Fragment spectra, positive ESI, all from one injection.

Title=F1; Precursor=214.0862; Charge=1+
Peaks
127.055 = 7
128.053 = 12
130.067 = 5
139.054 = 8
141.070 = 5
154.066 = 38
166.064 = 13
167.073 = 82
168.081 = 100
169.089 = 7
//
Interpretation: Composition C13H12NO2+; not identified further. Confidence 1.00. Retention time: 408 s.
Peak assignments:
127.055 C10H7+ (loss of C3H5NO2)
139.054 C11H7+ (loss of C2H5NO2)
141.070 C11H9+ (loss of C2H3NO2)
154.066 C11H8N+ (loss of C2H4O2)
167.073 C12H9N+•
168.081 C12H10N+ (loss of CH2O2)

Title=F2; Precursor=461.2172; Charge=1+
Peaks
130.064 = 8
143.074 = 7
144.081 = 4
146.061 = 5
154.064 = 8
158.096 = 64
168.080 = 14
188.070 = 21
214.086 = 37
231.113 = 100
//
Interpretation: Composition C26H29N4O4+; not identified further. Confidence 1.00. Retention time: 408 s.
Peak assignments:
144.081 C10H10N+
146.061 C9H8NO+
154.064 C11H8N+
188.070 C11H10NO2+
214.086 C13H12NO2+
231.113 C13H15N2O2+

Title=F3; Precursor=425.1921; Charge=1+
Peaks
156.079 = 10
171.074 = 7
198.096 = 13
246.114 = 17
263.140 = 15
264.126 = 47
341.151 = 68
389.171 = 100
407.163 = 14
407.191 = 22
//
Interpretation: Likely formula C20H28N2O8 ([M+H]+, ion C20H29N2O8+). Likely class: Carboxylic acids and derivatives. Confidence 0.91. Retention time: 446 s.
Peak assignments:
246.114 C14H16NO3+
263.140 C14H19N2O3+
264.126 C17H16N2O+•
341.151 C19H21N2O4+ (loss of CH8O4)
389.171 C20H25N2O6+ (loss of 2 H2O)
Chance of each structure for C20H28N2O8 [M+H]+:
O=C(CNC(Cc1ccccc1)C(=O)N1CCCC1C(=O)O)C(O)C(O)C(O)CO (in silico) (0.13)
O=C(O)C1CCCN1C(=O)C(Cc1ccccc1)NCC1(O)OC(CO)C(O)C1O (in silico) (0.04)
other (0.83)

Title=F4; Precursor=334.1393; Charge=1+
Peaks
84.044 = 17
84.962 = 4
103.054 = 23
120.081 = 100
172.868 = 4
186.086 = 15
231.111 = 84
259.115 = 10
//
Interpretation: Composition C16H20N3O5+; not identified further. Likely class: Polypeptides. Confidence 0.99. Retention time: 452 s.
Peak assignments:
84.044 C4H6NO+
103.054 C8H7+
120.081 C8H10N+

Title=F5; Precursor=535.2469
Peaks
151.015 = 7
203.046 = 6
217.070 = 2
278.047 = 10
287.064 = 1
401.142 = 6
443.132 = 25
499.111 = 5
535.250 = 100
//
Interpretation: Unassigned. Retention time: 466 s.

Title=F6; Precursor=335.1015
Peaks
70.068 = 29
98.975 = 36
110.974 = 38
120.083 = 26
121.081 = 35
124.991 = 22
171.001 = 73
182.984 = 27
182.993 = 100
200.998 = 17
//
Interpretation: Unassigned. Retention time: 476 s.

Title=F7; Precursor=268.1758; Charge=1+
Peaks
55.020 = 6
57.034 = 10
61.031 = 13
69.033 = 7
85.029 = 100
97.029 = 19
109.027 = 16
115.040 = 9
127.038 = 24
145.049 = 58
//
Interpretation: Likely formula C11H22O6 ([M+NH4]+, ion C11H26NO6+). Likely class: Fatty Acyls. Confidence 0.98. Retention time: 477 s.
Peak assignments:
57.034 C3H5O+
69.033 C4H5O+
85.029 C4H5O2+
97.029 C5H5O2+
127.038 C6H7O3+
145.049 C6H9O4+
Chance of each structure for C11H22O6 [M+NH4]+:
pentyl glucoside, CCCCCOC1OC(CO)C(O)C(O)C1O (0.29)
2-(hydroxymethyl)-6-(3-methylbutoxy)oxane-3,4,5-triol, CC(C)CCOC1OC(CO)C(O)C(O)C1O (0.14)
2-Methylbutyl beta-glucopyranoside, CCC(C)COC1OC(CO)C(O)C(O)C1O (0.07)
2-pentanol-2-O-beta-d-glucopyranoside, CCCC(C)OC1OC(CO)C(O)C(O)C1O (0.04)
other (0.46)

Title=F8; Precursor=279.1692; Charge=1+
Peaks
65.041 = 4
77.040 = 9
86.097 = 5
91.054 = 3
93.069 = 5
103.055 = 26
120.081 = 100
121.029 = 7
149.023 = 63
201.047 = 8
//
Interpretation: Likely formula C15H22N2O3 ([M+H]+, ion C15H23N2O3+). Likely class: Carboxylic acids and derivatives. Confidence 0.99. Retention time: 498 s.
Peak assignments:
77.040 C6H5+
86.097 C5H12N+
93.069 C7H9+
103.055 C8H7+
120.081 C8H10N+
121.029 C7H5O2+
149.023 C8H5O3+
Chance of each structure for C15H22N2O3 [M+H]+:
H-Leu-Phe-OH, CC(C)CC(N)C(=O)NC(Cc1ccccc1)C(=O)O (0.05)
H-Phe-Leu-OH, CC(C)CC(NC(=O)C(N)Cc1ccccc1)C(=O)O (0.05)
other (0.90)

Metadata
Source given for the study: vinegar
Acquired on: Agilent 5977B,  TripleTOF5600
Material: commercial vinegar
Data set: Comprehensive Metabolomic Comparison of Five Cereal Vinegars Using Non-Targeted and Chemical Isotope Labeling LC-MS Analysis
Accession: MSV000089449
